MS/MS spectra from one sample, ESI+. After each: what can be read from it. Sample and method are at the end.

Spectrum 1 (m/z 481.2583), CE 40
DOMINANT, above 50% of base peak	85.0286 [C4H5O2+] 126.0221 [C2H8NO3S+] 356.2435 [C19H34NO5+ (loss of C2H7NO3S)]
MAJOR, 15-50%	231.1593 [C12H23O4+] 149.1327 [C11H17+] 302.1423 [C14H24NO4S+ (loss of C7H17NO4)] 167.1433 [C11H19O+] 144.1021 [C7H14NO2+] 60.0810 [C3H10N+] 481.2609 [C21H41N2O8S+ precursor] 269.1750 [C15H25O4+]
MINOR, 4-15%	355.2596 [C19H35N2O4+ (loss of C2H6O4S)] 213.1490 [C12H21O3+] 120.0809 [C8H10N+] 162.1127 [C7H16NO3+] 159.1167 [C12H15+] 212.1644 [C12H22NO2+] 305.1717 [C13H25N2O6+ (loss of C8H16O2S)] 81.0699 [C6H9+] 177.1273 [C12H17O+] 233.1536 [C15H21O2+] 109.1011 [C8H13+] 114.0662 83.0856 [C6H11+] 320.1537 [C14H26NO5S+ (loss of C7H15NO3)] 195.1381 [C12H19O2+] 274.1479 [C13H24NO3S+] 315.1795
Annotation?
C21H41N2O8S+; most likely C21H40N2O8S as [M+H]+. No structure assigned. Likely class: Fatty Acyls.
Candidates for C21H40N2O8S [M+H]+, with the chance of each: C[N+](C)(C)CC(CC(=O)[O-])OC(=O)CCCCCCCCCCC(=O)NCCS(=O)(=O)O (in silico), p=0.22 | none of these, p=0.78

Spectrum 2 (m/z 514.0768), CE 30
DOMINANT, above 50% of base peak	294.0537 [C9H10F2N3O6+] 339.0515 357.0623 380.0545 276.0431 [C9H8F2N3O5+] 266.0588 [C8H10F2N3O5+]
MAJOR, 15-50%	322.0489 338.0427 [C10H10F2N3O8+ (loss of C3H9FO7)] 248.0481 [C8H8F2N3O4+] 320.0330 [C10H8F2N3O7+ (loss of C3H11FO8)] 278.0587 [C9H10F2N3O5+] 344.0695 295.0613 381.0610 [C12H13F2N3O9+•] 277.0507 362.0809 [C10H15F3N3O8+ (loss of C3H4O7)] 392.0544 [C10H13F3N3O10+ (loss of C3H6O5)] 362.0436 [C12H10F2N3O8+ (loss of CH9FO7)] 310.0489 398.0655 339.1201 293.0463 336.0644 [C11H12F2N3O7+ (loss of C2H7FO8)] 363.0508 [C6H14F3N2O12+ (loss of C7H5NO3)] 321.0409 337.1613 346.0488
MINOR, 4-15%	194.0373
What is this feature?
Formula C13H18F3N3O15 ([M+H]+), rings plus double bonds: 5. No structure assigned.

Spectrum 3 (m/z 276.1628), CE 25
DOMINANT, above 50% of base peak	276.1624 [C13H26NO3S+ precursor]
MAJOR, 15-50%	230.1571 [C12H24NOS+ (loss of CH2O2)]
MINOR, 4-15%	81.0699 [C6H9+ (loss of C7H17NO3S)] 95.0855 [C7H11+ (loss of C6H15NO3S)] 126.0218 [C2H8NO3S+ (loss of C11H18)] 178.0530 [C6H12NO3S+ (loss of C7H14)] 84.0807 [C5H10N+ (loss of C8H16O3S)] 155.1428 [C10H19O+ (loss of C3H7NO2S)] 109.1009 [C8H13+ (loss of C5H13NO3S)] 204.1050 [C9H18NO2S+ (loss of C4H8O)] 271.1216 71.0491 [C4H7O+]
TRACE, below 4%	271.0858 198.1183 230.1170 122.0268 [C3H8NO2S+ (loss of C10H18O)] 67.0542 [C5H7+] 214.9171 88.0392 [C3H6NO2+ (loss of C10H20OS)] 253.1107 137.1325 [C10H17+ (loss of C3H9NO3S)] 104.8915 183.9844 197.1143 258.1110 227.0036 151.1120 [C10H15O+ (loss of C3H11NO2S)] 132.1403
What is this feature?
The ion is C13H26NO3S+.

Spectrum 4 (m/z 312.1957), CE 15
DOMINANT, above 50% of base peak	312.1959 [C20H26NO2+ precursor]
MAJOR, 15-50%	93.0700 [C7H9+] 157.0649 [C11H9O+ (loss of C9H17NO)] 175.0753 [C11H11O2+ (loss of C9H15N)] 289.1319
MINOR, 4-15%	121.1014 [C9H13+ (loss of C11H13NO2)] 271.1216 174.0911 [C11H12NO+ (loss of C9H14O)] 248.9004
TRACE, below 4%	190.0847 289.0744 173.0600 [C11H9O2+ (loss of C9H17N)] 105.0697 [C8H9+] 244.0277 221.0959 188.0701 [C11H10NO2+ (loss of C9H16)] 253.9633 294.1692 79.0542 [C6H7+] 137.0588 129.0700 [C10H9+ (loss of C10H17NO2)] 294.2072 195.0801 [C14H11O+ (loss of C6H15NO)] 170.0597 [C11H8NO+ (loss of C9H18O)] 225.9675 288.9283 123.0803 [C8H11O+ (loss of C12H15NO)] 294.1524
Which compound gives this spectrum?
The ion is C20H26NO2+.

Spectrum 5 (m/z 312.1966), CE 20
DOMINANT, above 50% of base peak	93.0702 [C7H9+] 157.0652 [C11H9O+ (loss of C9H17NO)] 312.1965 [C20H26NO2+ precursor] 284.1727
MAJOR, 15-50%	175.0757 [C11H11O2+ (loss of C9H15N)] 289.1324 244.0289 266.1625 248.9011 170.0601 [C11H8NO+ (loss of C9H18O)] 262.0399 121.1014 [C9H13+ (loss of C11H13NO2)] 105.0701 [C8H9+] 268.1782 271.1228
MINOR, 4-15%	79.0543 [C6H7+] 271.0632 225.2061 174.0916 [C11H12NO+ (loss of C9H14O)] 129.0703 [C10H9+ (loss of C10H17NO2)] 266.9123 188.0710 [C11H10NO2+ (loss of C9H16)] 288.8820 190.0838 55.9266 304.1252 289.0743 268.9886
What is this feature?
The ion is C20H26NO2+.

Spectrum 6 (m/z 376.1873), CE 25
DOMINANT, above 50% of base peak	245.0927 [C13H13N2O3+ (loss of C6H13NO2)]
MAJOR, 15-50%	217.0977 [C12H13N2O2+ (loss of C7H13NO3)] 70.0291 [C3H4NO+] 189.1026 [C11H13N2O+ (loss of C8H13NO4)]
MINOR, 4-15%	330.1819 [C18H24N3O3+ (loss of CH2O2)] 146.0273 86.0966 [C5H12N+] 183.1133 [C9H15N2O2+ (loss of C10H11NO3)] 316.1086 155.1184 [C8H15N2O+]
What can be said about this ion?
C19H26N3O5+; most likely C19H25N3O5 as [M+H]+. No structure assigned. Likely class: Carboxylic acids and derivatives.

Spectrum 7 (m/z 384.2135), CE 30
DOMINANT, above 50% of base peak	384.2130 [C18H30N3O6+ precursor]
MAJOR, 15-50%	284.1243 [C12H18N3O5+ (loss of C6H12O)] 366.2026 [C18H28N3O5+ (loss of H2O)] 250.1440 [C14H20NO3+ (loss of C4H10N2O3)] 338.2076 [C17H28N3O4+ (loss of CH2O2)]
MINOR, 4-15%	279.1228 [C15H19O5+ (loss of C3H11N3O)] 314.1599 [C15H24NO6+ (loss of C3H6N2)] 278.1389 [C15H20NO4+ (loss of C3H10N2O2)] 179.0341 [C9H7O4+] 296.1500 [C15H22NO5+ (loss of C3H8N2O)] 252.0977 [C11H14N3O4+ (loss of C7H16O2)] 88.0872 [C3H10N3+] 196.0607 [C9H10NO4+ (loss of C9H20N2O2)] 197.0449 [C9H9O5+ (loss of C9H21N3O)] 268.1551 [C14H22NO4+ (loss of C4H8N2O2)] 297.1345 [C15H21O6+ (loss of C3H9N3)] 254.1137 [C11H16N3O4+ (loss of C7H14O2)] 348.1918 [C18H26N3O4+ (loss of 2 H2O)] 261.1122 [C15H17O4+ (loss of C3H13N3O2)] 232.1330 [C14H18NO2+ (loss of C4H12N2O4)] 256.1290 [C11H18N3O4+ (loss of C7H12O2)] 138.0548 [C7H8NO2+] 259.1326 [C16H19O3+ (loss of C2H11N3O3)]
TRACE, below 4%	353.1714 [C17H25N2O6+ (loss of CH5N)] 253.0818 [C11H13N2O5+ (loss of C7H17NO)] 238.1182 [C11H16N3O3+ (loss of C7H14O3)] 234.1484 [C14H20NO2+ (loss of C4H10N2O4)] 231.1382 [C15H19O2+ (loss of C3H11N3O4)]
What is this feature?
The ion is C18H30N3O6+.

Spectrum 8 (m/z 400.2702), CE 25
DOMINANT, above 50% of base peak	400.2690 [C21H38NO6+ precursor]
MAJOR, 15-50%	85.0288 [C4H5O2+]
MINOR, 4-15%	86.0965 [C5H12N+] 60.0809 [C3H10N+] 224.1331 135.0807 [C9H11O+] 185.1325 [C14H17+] 225.0590 161.1324 [C12H17+]
TRACE, below 4%	382.0580 133.1017 [C10H13+] 69.9233 386.9090 102.0917 [C5H12NO+] 203.1436 [C14H19O+ (loss of C7H19NO5)] 383.4702 76.0507 157.0491 [C7H9O4+] 167.8415 81.0134 50.9686 75.0735 97.0647 [C6H9O+] 139.9156 239.9053 329.8497 147.0647 [C6H11O4+] 121.1016 [C9H13+]
Annotation?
Lipid: CAR 14:2;O2 (C21H37NO6, [M+H]+).

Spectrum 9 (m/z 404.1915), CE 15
DOMINANT, above 50% of base peak	193.1224 [C12H17O2+] 211.1329 [C12H19O3+ (loss of C6H11NO6)]
MINOR, 4-15%	175.1118 [C12H15O+] 147.1169 [C11H15+] 133.1013 [C10H13+] 131.0854 [C10H11+]
Identity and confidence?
C18H30NO9+; most likely C18H26O9 as [M+NH4]+. No structure assigned.

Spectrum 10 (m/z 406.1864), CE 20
DOMINANT, above 50% of base peak	274.1441 [C16H20NO3+ (loss of C5H8O4)] 406.1865 [C21H28NO7+ precursor]
Best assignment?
The ion is C21H28NO7+.

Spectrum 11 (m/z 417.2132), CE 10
DOMINANT, above 50% of base peak	241.1804 [C14H25O3+ (loss of C7H4N4O2)]
MAJOR, 15-50%	223.1695 [C14H23O2+ (loss of C7H6N4O3)] 417.2126 [C21H29N4O5+ precursor]
MINOR, 4-15%	364.1477 376.1072 357.1228
What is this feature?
The ion is C21H29N4O5+. Another ion of the same compound would help confirm this.

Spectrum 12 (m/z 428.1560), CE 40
DOMINANT, above 50% of base peak	217.0864 [C13H13O3+]
MAJOR, 15-50%	189.0914 [C12H13O2+] 171.0805 [C12H11O+]
MINOR, 4-15%	141.0186 [C6H5O4+] 85.0285 [C4H5O2+] 180.1026 [C10H14NO2+] 252.0198 143.0861 [C11H11+] 303.1349 165.0912 [C10H13O2+] 285.0912 270.1104
Identity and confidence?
C19H26NO10+; most likely C19H22O10 as [M+NH4]+. No structure assigned.

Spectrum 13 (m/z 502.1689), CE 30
DOMINANT, above 50% of base peak	282.1467 [C16H21NNaO2+]
MAJOR, 15-50%	244.1334 [C15H18NO2+] 266.1154 [C15H17NNaO2+]
MINOR, 4-15%	326.2117 199.0215 [C6H8NaO6+] 259.0427 [C8H12NaO8+]
What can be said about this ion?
C23H29NNaO10+; most likely C23H29NO10 as [M+Na]+. No structure assigned. Likely class: Indoles and derivatives. Another ion of the same compound would help confirm this.

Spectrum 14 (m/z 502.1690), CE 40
DOMINANT, above 50% of base peak	244.1335 [C15H18NO2+]
MAJOR, 15-50%	266.1154 [C15H17NNaO2+] 282.1467 [C16H21NNaO2+]
MINOR, 4-15%	93.0702 [C7H9+] 199.0215 [C6H8NaO6+]
What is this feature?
C23H29NNaO10+; most likely C23H29NO10 as [M+Na]+. No structure assigned. Likely class: Indoles and derivatives. Another ion of the same compound would help confirm this.

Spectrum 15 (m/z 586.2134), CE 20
DOMINANT, above 50% of base peak	185.0963 [C13H13O+] 375.1441 [C20H23O7+]
MAJOR, 15-50%	231.1018 [C14H15O3+]
MINOR, 4-15%	357.1335 [C20H21O6+]
Annotation?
C26H36NO14+; most likely C26H32O14 as [M+NH4]+. No structure assigned. Likely class: Organooxygen compounds.

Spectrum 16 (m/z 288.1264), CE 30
DOMINANT, above 50% of base peak	166.1222 [C10H16NO+ (loss of C3H6O3S)] 184.1328 [C10H18NO2+ (loss of C3H4O2S)]
MAJOR, 15-50%	183.0834 [C10H15OS+ (loss of C3H7NO3)] 99.0798 [C6H11O+ (loss of C7H11NO3S)] 71.0848 [C5H11+] 96.0438 [C5H6NO+ (loss of C8H16O3S)] 167.1062 [C10H15O2+ (loss of C3H7NO2S)] 288.1260 [C13H22NO4S+ precursor] 237.9081
MINOR, 4-15%	88.0386 [C3H6NO2+] 202.0894 [C9H16NO2S+ (loss of C4H6O2)] 139.0207 [C7H7OS+ (loss of C6H15NO3)] 58.9942 [C2H3S+] 191.1063 [C12H15O2+ (loss of CH7NO2S)] 99.0256 [C5H7S+ (loss of C8H15NO4)] 86.9893 [C3H3OS+] 224.0127 115.0570 [C6H11S+ (loss of C7H11NO4)] 224.1101 [C12H18NOS+ (loss of CH2O2 + H2O)] 93.0692 [C7H9+ (loss of C6H13NO4S)] 119.0849 [C9H11+ (loss of C4H11NO4S)] 242.1205 [C12H20NO2S+ (loss of CH2O2)] 81.0692 [C6H9+] 104.9999 [C3H5O2S+ (loss of C10H17NO2)] 121.1006 [C9H13+ (loss of C4H9NO4S)] 206.1173 [C12H16NO2+ (loss of CH6O2S)] 79.0536 [C6H7+] 107.0849 [C8H11+ (loss of C5H11NO4S)]
Annotation?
The ion is C13H22NO4S+. Likely class: Carboxylic acids and derivatives.

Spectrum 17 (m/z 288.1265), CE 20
DOMINANT, above 50% of base peak	288.1263 [C13H22NO4S+ precursor]
MAJOR, 15-50%	167.1062 [C10H15O2+ (loss of C3H7NO2S)] 166.1222 [C10H16NO+ (loss of C3H6O3S)] 184.1328 [C10H18NO2+ (loss of C3H4O2S)] 183.0834 [C10H15OS+ (loss of C3H7NO3)] 99.0797 [C6H11O+ (loss of C7H11NO3S)] 226.0490
MINOR, 4-15%	202.0893 [C9H16NO2S+ (loss of C4H6O2)] 237.9081 224.1101 [C12H18NOS+ (loss of CH2O2 + H2O)] 271.0996 [C13H19O4S+ (loss of NH3)] 242.1206 [C12H20NO2S+ (loss of CH2O2)] 71.0847 [C5H11+] 122.0264 [C3H8NO2S+ (loss of C10H14O2)] 270.1153 [C13H20NO3S+ (loss of H2O)] 252.1050 [C13H18NO2S+ (loss of 2 H2O)] 121.1006 [C9H13+ (loss of C4H9NO4S)] 88.0386 [C3H6NO2+] 199.0784 [C10H15O2S+ (loss of C3H7NO2)] 265.9034
TRACE, below 4%	139.0206 [C7H7OS+ (loss of C6H15NO3)] 224.0129 247.0280 247.1327 181.0678 [C10H13OS+ (loss of C3H9NO3)] 76.0208 [C2H6NS+] 265.0744 115.0569 [C6H11S+ (loss of C7H11NO4)]
What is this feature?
The ion is C13H22NO4S+. Likely class: Carboxylic acids and derivatives.

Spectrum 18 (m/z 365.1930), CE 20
DOMINANT, above 50% of base peak	365.1932 [C16H33N2O3S2+ precursor] 219.0875 [C10H19OS2+ (loss of C6H14N2O2)]
MAJOR, 15-50%	317.1897 [C15H29N2O3S+ (loss of CH4S)] 171.0841 [C9H15OS+ (loss of C7H18N2O2S)] 254.1577 [C14H24NOS+ (loss of C2H9NO2S)]
MINOR, 4-15%	302.1610 [C15H28NOS2+ (loss of CH5NO2)] 269.1888 84.0810 [C5H10N+] 123.0807 [C8H11O+]
TRACE, below 4%	147.1129 [C6H15N2O2+]
Which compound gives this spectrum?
C16H33N2O3S2+; most likely C16H32N2O3S2 as [M+H]+. No structure assigned.
Candidates for C16H32N2O3S2 [M+H]+, with the chance of each: CSCCC(CCCCC(=O)NCCCCC(N)C(=O)O)SC (in silico), p=0.18 | none of these, p=0.82

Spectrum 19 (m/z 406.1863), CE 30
DOMINANT, above 50% of base peak	274.1438 [C16H20NO3+ (loss of C5H8O4)]
MAJOR, 15-50%	189.0545 [C11H9O3+]
Which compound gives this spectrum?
The ion is C21H28NO7+.

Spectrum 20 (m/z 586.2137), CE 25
DOMINANT, above 50% of base peak	185.0961 [C13H13O+]
MAJOR, 15-50%	375.1440 [C20H23O7+] 231.1017 [C14H15O3+]
MINOR, 4-15%	127.0390 [C6H7O3+]
Annotation?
C26H36NO14+; most likely C26H32O14 as [M+NH4]+. No structure assigned. Likely class: Organooxygen compounds.

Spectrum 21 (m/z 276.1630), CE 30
DOMINANT, above 50% of base peak	276.1631 [C13H26NO3S+ precursor] 230.1578 [C12H24NOS+ (loss of CH2O2)]
MAJOR, 15-50%	95.0859 [C7H11+ (loss of C6H15NO3S)] 81.0703 [C6H9+ (loss of C7H17NO3S)] 84.0811 [C5H10N+ (loss of C8H16O3S)] 109.1015 [C8H13+ (loss of C5H13NO3S)] 126.0222 [C2H8NO3S+ (loss of C11H18)] 216.1018 67.0543 [C5H7+] 253.1116 230.1177 84.9598 69.0700 [C5H9+]
MINOR, 4-15%	155.1433 [C10H19O+ (loss of C3H7NO2S)] 178.0537 [C6H12NO3S+ (loss of C7H14)] 258.1130 71.0492 [C4H7O+] 249.0573 149.0598 [C9H9O2+ (loss of C4H17NOS)] 123.1169 [C9H15+ (loss of C4H11NO3S)] 218.0813 86.0966 [C5H12N+ (loss of C8H14O3S)] 107.0855 [C8H11+ (loss of C5H15NO3S)] 131.0489 [C9H7O+ (loss of C4H19NO2S)] 163.0757 163.0288 83.0856 [C6H11+ (loss of C7H15NO3S)] 166.1227 [C10H16NO+ (loss of C3H10O2S)]
What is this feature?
The ion is C13H26NO3S+.

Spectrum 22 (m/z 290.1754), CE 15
DOMINANT, above 50% of base peak	290.1753 [C17H24NO3+ precursor]
TRACE, below 4%	168.1022 [C9H14NO2+ (loss of C8H10O)] 86.0967 [C5H12N+] 137.0599 [C8H9O2+ (loss of C9H15NO)] 109.1014 [C8H13+ (loss of C9H11NO3)] 154.1228 [C9H16NO+ (loss of C8H8O2)] 273.1159 151.1120 [C10H15O+ (loss of C7H9NO2)]
Best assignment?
The ion is C17H24NO3+.

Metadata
Study organism: Homo sapiens
Title: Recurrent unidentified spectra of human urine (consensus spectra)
